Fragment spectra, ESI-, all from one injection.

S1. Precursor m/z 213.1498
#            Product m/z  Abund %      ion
1            213.1506     100          C12H21O3- (precursor)
2            197.9921     59
3            197.9713     3
4            195.1386     3
5            177.1507     2
6            169.1598     4            C11H21O- loss of CO2
7            169.1237     2
8            167.1443     2
9            166.8634     2
10           153.1279     5            C10H17O- loss of C2H4O2
11           133.0660     6            C9H9O- loss of C3H12O2
12           79.9571      4
13           74.0242      2
14           59.0137      82           C2H3O2-
15           57.0343      3
Annotation: Ion C12H21O3-, likely [M-H]- of C12H22O3; structure open. tR 1.5 min. Collision energy 40.

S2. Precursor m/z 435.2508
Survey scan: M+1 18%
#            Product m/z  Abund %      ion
1            435.2501     31           C23H35N2O6- (precursor)
2            416.9807     3
3            286.9712     5
4            284.9753     3
5            277.1811     100          C17H25O3-
6            270.9400     2
7            268.9438     3
8            233.1910     6            C16H25O-
9            205.1601     12           C14H21O-
10           157.0625     4
11           152.9958     4
12           86.0244      3
13           78.9588      3
14           59.0137      42           C2H3O2-
Annotation: Ion C23H35N2O6-, likely [M-H]- of C23H36N2O6; structure open. Likely class: Carboxylic acids and derivatives. tR 1.4 min. Collision energy 40.
Ranked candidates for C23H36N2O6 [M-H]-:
  CC(C)(C)c1cc(CCC(=O)OCCNC(=O)C(=O)NCCO)cc(C(C)(C)C)c1O (in silico), p=22%
  something else, p=78%

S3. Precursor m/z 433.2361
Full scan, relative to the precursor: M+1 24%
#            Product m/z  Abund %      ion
1            433.2370     13           C21H38O7P- (precursor)
2            284.9738     10
3            268.9427     4
4            171.0065     4
5            152.9958     100          C3H6O5P-
6            96.9696      5            H2O4P-
7            78.9590      50           O3P-
Annotation: Composition C21H38O7P-; not identified further. Likely class: Glycerophospholipids. tR 1.6 min. Collision energy 40.

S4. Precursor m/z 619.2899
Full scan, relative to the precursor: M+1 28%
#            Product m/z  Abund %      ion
1            619.2904     78           C29H48O12P- (precursor)
2            439.2260     5            C23H36O6P-
3            315.0504     13           C16H11O7-
4            303.2334     48           C20H31O2-
5            259.2431     3
6            241.0124     55           C6H10O8P-
7            223.0006     4
8            152.9958     91           C3H6O5P-
9            96.9697      21           H2O4P-
10           78.9590      100          O3P-
11           59.0137      7            C2H3O2-
Annotation: lysophosphatidylinositol; LPI 20:4; C29H49O12P; [M-H]-. tR 1.6 min. Collision energy 40.

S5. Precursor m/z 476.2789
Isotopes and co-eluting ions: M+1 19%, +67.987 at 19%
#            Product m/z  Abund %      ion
1            476.2791     22           C23H43NO7P- (precursor)
2            304.2731     4
3            279.2331     100          C18H31O2-
4            214.0493     2
5            196.0382     8            C5H11NO5P-
6            140.0117     5            C2H7NO4P-
7            78.9591      12           O3P-
Annotation: [M-H]- of LPE 18:2, C23H44NO7P (rule-based lipid annotation). tR 1.6 min. Collision energy 40.

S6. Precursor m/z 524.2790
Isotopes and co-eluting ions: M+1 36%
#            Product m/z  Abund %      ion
1            524.2794     39           C27H43NO7P- (precursor)
2            436.0807     2
3            405.9249     2
4            327.2332     100          C22H31O2-
5            283.2433     34           C21H31-
6            229.1964     4
7            214.0488     10           C5H13NO6P-
8            196.0383     25           C5H11NO5P-
9            177.1649     3
10           152.9955     10           C3H6O5P-
11           140.0117     14           C2H7NO4P-
12           78.9591      45           O3P-
13           61.9803      2
14           59.0136      9            C2H3O2-
Annotation: Level 3: LPE 22:6 | C27H44NO7P | [M-H]-. tR 1.5 min. Collision energy 40.

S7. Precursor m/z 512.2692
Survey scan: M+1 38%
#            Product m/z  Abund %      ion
1            512.2693     100          C26H42NO7S- (precursor)
2            304.2464     2
3            258.1257     1
4            183.9595     1
5            165.1363     1
6            136.0730     1
7            128.0644     1
8            124.0072     6            C2H6NO3S-
9            106.9808     5            C2H3O3S-
10           80.9651      3            HO3S-
11           79.9574      12
12           78.9589      2
13           61.0131      1
14           56.9219      2
15           56.9183      2
Annotation: Ion C26H42NO7S-, likely [M-H]- of C26H43NO7S; structure open. Likely class: Steroids and steroid derivatives. tR 1.4 min. Collision energy 40.
Ranked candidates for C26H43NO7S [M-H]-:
  CC(C=CC(=O)NCCS(=O)(=O)O)C1CCC2C3C(O)C(O)C4CC(O)CCC4(C)C3CCC12C, p=9%
  CC(CCC(=O)NCCS(=O)(=O)O)C1CCC2C3C(O)C=C4CC(O)CCC4(C)C3CC(O)C12C (in silico), p=4%
  something else, p=87%

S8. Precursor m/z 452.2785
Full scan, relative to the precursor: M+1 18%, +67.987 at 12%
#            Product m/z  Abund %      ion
1            452.2790     27           C21H43NO7P- (precursor)
2            255.2644     3
3            255.2332     100          C16H31O2-
4            214.0486     2
5            196.0383     8            C5H11NO5P-
6            152.9957     4            C3H6O5P-
7            140.0120     4
8            78.9590      16           O3P-
Annotation: Fragments are those of a lysophosphatidylethanolamine. Mass fits LPE 16:0, C21H44NO7P, as [M-H]-. tR 1.6 min. Collision energy 40.

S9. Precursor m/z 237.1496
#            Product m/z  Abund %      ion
1            237.1506     100          C14H21O3- (precursor)
2            228.8784     2
3            193.1603     23           C13H21O- loss of CO2
4            193.1356     8
5            191.1449     1            C13H19O- loss of CH2O2
6            177.1292     3            C12H17O- loss of C2H4O2
7            172.9197     1
8            171.0288     1
9            165.1285     1            C11H17O- loss of C3H4O2
10           150.1288     3
11           127.1139     1
12           123.0817     1
13           121.0660     2            C8H9O-
14           110.0619     1
15           97.1322      1
16           96.9597      1
17           79.9574      1
18           59.0137      10           C2H3O2-
Annotation: Composition C14H21O3-; not identified further. tR 1.5 min. Collision energy 40.

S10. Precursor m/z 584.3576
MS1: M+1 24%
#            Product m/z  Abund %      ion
1            463.2827     30           C23H44O7P-
2            437.2685     79           C21H42O7P-
3            343.8339     10
4            325.3870     10
5            283.2638     90           C18H35O2-
6            180.0194     23
7            152.9958     86           C3H6O5P-
8            125.0010     29           C2H6O4P-
9            111.9573     15
10           105.0034     9
11           99.0093      12           C4H3O3-
12           96.9697      22           H2O4P-
13           78.9590      100          O3P-
Annotation: Precursor ion composition C27H55NO10P-; no structure assigned. tR 1.6 min. Collision energy 40.

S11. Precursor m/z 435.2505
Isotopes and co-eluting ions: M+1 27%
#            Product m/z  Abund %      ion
1            435.2511     31           C23H35N2O6- (precursor)
2            416.9810     4
3            286.9710     2
4            277.1812     100          C17H25O3-
5            233.1929     6
6            205.1594     9            C14H21O-
7            157.0622     3
8            152.9955     6
9            86.0249      3
10           78.9588      3
11           59.0137      34           C2H3O2-
Annotation: Ion C23H35N2O6-, likely [M-H]- of C23H36N2O6; structure open. Likely class: Carboxylic acids and derivatives. tR 1.6 min. Collision energy 40.
Ranked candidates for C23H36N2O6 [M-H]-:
  CC(C)(C)c1cc(CCC(=O)OCCNC(=O)C(=O)NCCO)cc(C(C)(C)C)c1O (in silico), p=22%
  something else, p=78%

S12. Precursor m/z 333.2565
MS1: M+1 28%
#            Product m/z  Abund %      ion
1            333.2552     100          C18H38O3P- (precursor)
2            253.0505     25
3            80.9747      84           H2O3P-
4            78.9591      18           O3P-
5            62.9640      7
Annotation: Ion C18H38O3P-, likely [M-H]- of C18H39O3P; structure open. tR 1.6 min. Collision energy 40.
Ranked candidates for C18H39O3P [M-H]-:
  CCCCCCCCCCCCCCCCCCO[PH](=O)O, p=29%
  octadecan-3-yl dihydrogen phosphite, CCCCCCCCCCCCCCCC(CC)OP(O)O, p=3%
  CC(C)CCCCCCCCCCCCCCCOP(O)O (in silico), p=3%
  something else, p=65%

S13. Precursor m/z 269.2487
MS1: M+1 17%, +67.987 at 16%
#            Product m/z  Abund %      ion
1            269.2489     100          C17H33O2- (precursor)
2            251.2025     1
3            225.2223     1            C15H29O- loss of C2H4O
4            225.1851     1            C14H25O2- loss of C3H8
5            223.2064     1            C15H27O- loss of C2H6O
6            74.0248      1
7            72.9930      2
8            62.9641      1
9            59.0136      3            C2H3O2-
10           57.0343      1            C3H5O-
Annotation: Ion C17H33O2-, likely [M-H]- of C17H34O2; structure open. tR 1.6 min. Collision energy 40.

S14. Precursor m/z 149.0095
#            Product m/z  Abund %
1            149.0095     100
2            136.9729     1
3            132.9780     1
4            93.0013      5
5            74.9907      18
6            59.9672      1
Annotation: Not annotated. tR 1.3 min. Collision energy 40.

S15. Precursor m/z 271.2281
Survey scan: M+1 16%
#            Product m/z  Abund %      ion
1            271.2281     100          C16H31O3- (precursor)
2            253.2162     1
3            253.1817     1
4            226.1046     3
5            225.2226     14           C15H29O- loss of CH2O2
6            223.2084     1
7            213.1497     2            C12H21O3- loss of C4H10
8            166.9976     1
9            97.0657      1            C6H9O-
10           87.0086      2            C3H3O3-
11           85.0292      1            C4H5O2-
12           83.0500      1            C5H7O-
13           74.0243      1
14           59.0137      6            C2H3O2-
15           57.0343      2            C3H5O-
Annotation: Composition C16H31O3-; not identified further. Likely class: Fatty Acyls. tR 1.6 min. Collision energy 40.

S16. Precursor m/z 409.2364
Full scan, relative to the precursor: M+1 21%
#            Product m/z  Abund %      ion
1            409.2365     16           C19H38O7P- (precursor)
2            255.2335     2
3            171.0065     3
4            152.9959     100          C3H6O5P-
5            96.9696      4            H2O4P-
6            78.9591      50           O3P-
Annotation: Composition C19H38O7P-; not identified further. Likely class: Glycerophospholipids. tR 1.6 min. Collision energy 40.

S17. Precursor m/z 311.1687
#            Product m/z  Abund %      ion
1            311.1682     100          C17H27O3S- (precursor)
2            293.2132     10
3            267.2318     2
4            249.2229     15
5            223.1712     1
6            197.0278     3            C9H9O3S-
7            184.0201     6            C8H8O3S-•
8            183.0121     46           C8H7O3S-
9            170.0047     1
10           119.0500     1
11           87.0452      1
12           87.0085      1
13           79.9571      2
14           57.0343      2            C3H5O-
Annotation: Ion C17H27O3S-, likely [M-H]- of C17H28O3S; structure open. Likely class: Benzene and substituted derivatives. tR 1.5 min. Collision energy 40.
Ranked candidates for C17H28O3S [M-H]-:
  4-undecan-3-ylbenzenesulfonic acid, CCCCCCCCC(CC)c1ccc(S(=O)(=O)O)cc1, p=7%
  4-undecan-6-ylbenzenesulfonic acid, CCCCCC(CCCCC)c1ccc(S(=O)(=O)O)cc1, p=4%
  C11-LAS, CCCCCCC(CCCC)c1ccc(S(=O)(=O)O)cc1, p=3%
  4-undecan-4-ylbenzenesulfonic acid, CCCCCCCC(CCC)c1ccc(S(=O)(=O)O)cc1 (in silico), p=3%
  something else, p=83%

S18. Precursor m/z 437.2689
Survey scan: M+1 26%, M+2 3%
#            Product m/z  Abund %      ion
1            171.0061     3            C3H8O6P-
2            153.9993     18
3            152.9958     100          C3H6O5P-
4            96.9695      4            H2O4P-
5            78.9590      53           O3P-
Annotation: [M-H]- of LPA 18:0, C21H43O7P; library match, given at the level the spectrum supports. Class: lysophosphatidic acid. tR 1.6 min. Collision energy 40.

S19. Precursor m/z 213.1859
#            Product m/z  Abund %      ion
1            213.1861     100          C13H25O2- (precursor)
2            202.0855     1
3            198.9960     1
4            197.9920     29
5            169.1612     1
6            169.1224     3
7            167.1442     1
8            153.1283     2
9            151.1123     2
10           133.0659     2
11           62.0693      1
12           59.0137      48           C2H3O2-
13           57.0344      1
Annotation: Ion C13H25O2-, likely [M-H]- of C13H26O2; structure open. tR 1.5 min. Collision energy 40.

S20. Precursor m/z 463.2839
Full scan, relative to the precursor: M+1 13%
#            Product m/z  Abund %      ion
1            463.2840     36           C23H44O7P- (precursor)
2            283.2645     100          C18H35O2-
3            179.0118     7            C5H8O5P-
4            152.9958     9            C3H6O5P-
5            134.9851     3
6            122.9851     3
7            78.9590      14           O3P-
Annotation: Ion C23H44O7P-, likely [M-H]- of C23H45O7P; structure open. Likely class: Glycerophospholipids. tR 1.6 min. Collision energy 40.

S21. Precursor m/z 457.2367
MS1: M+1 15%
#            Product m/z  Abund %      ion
1            457.2365     11           C23H38O7P- (precursor)
2            171.0064     4
3            152.9958     100          C3H6O5P-
4            96.9696      5            H2O4P-
5            78.9590      48           O3P-
Annotation: Composition C23H38O7P-; not identified further. Likely class: Glycerophospholipids. tR 1.6 min. Collision energy 40.

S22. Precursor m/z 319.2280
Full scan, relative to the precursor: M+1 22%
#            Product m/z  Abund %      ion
1            319.2283     100          C20H31O3- (precursor)
2            304.2674     7
3            301.2176     28           C20H29O2- loss of H2O
4            272.9396     3
5            257.2287     12
6            208.1100     8            C12H16O3-•
7            207.1044     4
8            203.1812     5            C15H23-
9            202.7725     3
10           179.1077     53           C11H15O2-
11           163.1129     8            C11H15O-
12           147.9003     3
13           139.1126     4            C9H15O-
14           135.1178     8            C10H15-
15           107.0867     4            C8H11-
16           78.9589      6
17           59.0137      14           C2H3O2-
Annotation: FA 20:4;O, C20H32O3, [M-H]- (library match). The places of the oxygens and of any double bond are not determined. (fatty acid). tR 1.6 min. Collision energy 40.

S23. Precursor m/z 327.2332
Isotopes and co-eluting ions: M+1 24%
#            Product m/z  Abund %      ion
1            327.2331     100          C22H31O2- (precursor)
2            283.2439     55           C21H31- loss of CO2
3            229.1966     14           C17H25- loss of C5H6O2
4            132.1027     4
5            114.9960     4
6            59.0136      16           C2H3O2-
Annotation: Composition C22H31O2-; not identified further. Likely class: Fatty Acyls. May be an in-source fragment. tR 1.6 min. Collision energy 40.

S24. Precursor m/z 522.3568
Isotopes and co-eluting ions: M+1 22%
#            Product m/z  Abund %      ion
1            522.3575     22           C26H53NO7P- (precursor)
2            283.2645     100          C18H35O2-
3            256.0963     2
4            238.0851     5            C8H17NO5P-
5            182.0588     3
6            152.9957     5            C3H6O5P-
7            78.9591      17           O3P-
Annotation: Composition C26H53NO7P-; not identified further. Likely class: Glycerophospholipids. tR 1.6 min. Collision energy 40.

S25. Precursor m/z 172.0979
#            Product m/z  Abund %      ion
1            172.0971     14           C8H14NO3- (precursor)
2            128.1077     6            C7H14NO- loss of CO2
3            93.0346      100          C6H5O- loss of C2H9NO2
4            79.9574      14
5            74.0248      85           C2H4NO2- loss of C6H10O
Annotation: Ion C8H14NO3-, likely [M-H]- of C8H15NO3; structure open. Likely class: Carboxylic acids and derivatives. tR 1.6 min. Collision energy 40.
Ranked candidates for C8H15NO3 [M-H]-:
  N-acetyl-l-leucine, CC(=O)NC(CC(C)C)C(=O)O, p=37%
  N-acetyl-d-norleucine, CCCCC(NC(C)=O)C(=O)O, p=9%
  N-Acetyl-allo-isoleucine, CCC(C)C(NC(C)=O)C(=O)O, p=8%
  something else, p=46%

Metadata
Mass spectrometer: Thermo Q Exactive HF-X Orbitrap
Run type: pooled QC
Method: negative ion data-dependent MS/MS
Sample: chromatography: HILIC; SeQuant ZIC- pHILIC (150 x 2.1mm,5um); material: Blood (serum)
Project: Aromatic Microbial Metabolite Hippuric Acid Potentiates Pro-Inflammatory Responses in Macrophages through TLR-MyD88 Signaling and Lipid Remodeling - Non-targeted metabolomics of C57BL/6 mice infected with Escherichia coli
